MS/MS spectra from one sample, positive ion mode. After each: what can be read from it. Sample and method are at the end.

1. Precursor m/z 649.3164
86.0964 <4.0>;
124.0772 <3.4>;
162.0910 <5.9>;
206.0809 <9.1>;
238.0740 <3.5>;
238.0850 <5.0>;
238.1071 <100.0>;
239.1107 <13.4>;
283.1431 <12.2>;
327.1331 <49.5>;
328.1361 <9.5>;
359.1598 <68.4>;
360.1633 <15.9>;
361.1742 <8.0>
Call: Unassigned. RT 4.7 min.

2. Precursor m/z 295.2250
55.0551 <32.3> "C4H7+";
57.0702 <32.8> "C4H9+";
67.0544 <93.1> "C5H7+";
69.0701 <49.8> "C5H9+";
71.0857 <72.4> "C5H11+";
79.0543 <39.6> "C6H7+";
81.0699 <96.8> "C6H9+";
83.0856 <42.4> "C6H11+";
93.0699 <61.6> "C7H9+";
95.0854 <100.0> "C7H11+";
97.1011 <48.4> "C7H13+";
99.0803 <73.4> "C6H11O+";
107.0856 <72.6> "C8H11+";
109.1024 <61.7>;
119.0856 <36.3> "C9H11+";
121.1011 <64.7> "C9H13+";
125.0961 <41.2> "C8H13O+";
133.0648 <65.2> "C9H9O+";
133.1015 <32.0> "C10H13+";
135.1167 <70.9> "C10H15+";
145.1013 <48.9> "C11H13+";
147.1168 <33.3> "C11H15+";
149.1325 <31.9> "C11H17+";
151.1116 <68.2> "C10H15O+";
161.1322 <36.8> "C12H17+";
163.1116 <36.7> "C11H15O+";
251.1796 <32.7>;
277.2155 <88.1> "C18H29O2+ loss of H2O"
Call: Composition C18H31O3+; not identified further. (p = 1.00). RT 4.7 min.

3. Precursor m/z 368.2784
60.0811 <13.9> "C3H10N+";
67.0545 <7.7> "C5H7+";
69.0702 <7.4> "C5H9+";
79.0544 <4.4> "C6H7+";
81.0700 <15.1> "C6H9+";
83.0857 <5.8> "C6H11+";
85.0284 <100.0> "C4H5O2+";
91.0541 <4.2> "C7H7+";
93.0698 <7.6> "C7H9+";
95.0855 <14.5> "C7H11+";
97.1012 <4.4> "C7H13+";
105.0699 <5.8> "C8H9+";
107.0853 <7.3> "C8H11+";
109.1012 <8.3> "C8H13+";
119.0855 <6.6> "C9H11+";
121.1013 <6.5> "C9H13+";
123.0808 <4.4> "C8H11O+";
123.1168 <7.0> "C9H15+";
131.0858 <4.5> "C10H11+";
133.1013 <7.6> "C10H13+";
144.1018 <4.6> "C7H14NO2+";
145.1013 <8.8> "C11H13+";
147.1168 <6.9> "C11H15+";
149.0960 <6.4> "C10H13O+";
159.1170 <4.5> "C12H15+";
189.1637 <7.2> "C14H21+";
323.2366 <5.4>;
368.2794 <41.1> "precursor"
Call: Composition C21H38NO4+; not identified further. Likely class: Fatty Acyls. (p = 1.00). RT 4.7 min.

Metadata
Species: Mus musculus
MS platform: Q-Exactive
Preparation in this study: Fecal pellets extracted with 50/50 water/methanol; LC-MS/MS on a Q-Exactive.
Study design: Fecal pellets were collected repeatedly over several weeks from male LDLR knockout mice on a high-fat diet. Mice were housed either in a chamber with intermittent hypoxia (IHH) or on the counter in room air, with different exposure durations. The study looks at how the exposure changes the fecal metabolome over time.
Sample metadata: latitude and longitude as deposited: 32.84 N, 117.26 W; material: feces; setting: On counter; cage: 8; dose: 6 weeks; treatment: room air control; extract: 50/50 water/methanol; time: collection 13; genotype: LDLR knockout; medium: high-fat diet
Data set: Mouse Fecal Metabolites
Repository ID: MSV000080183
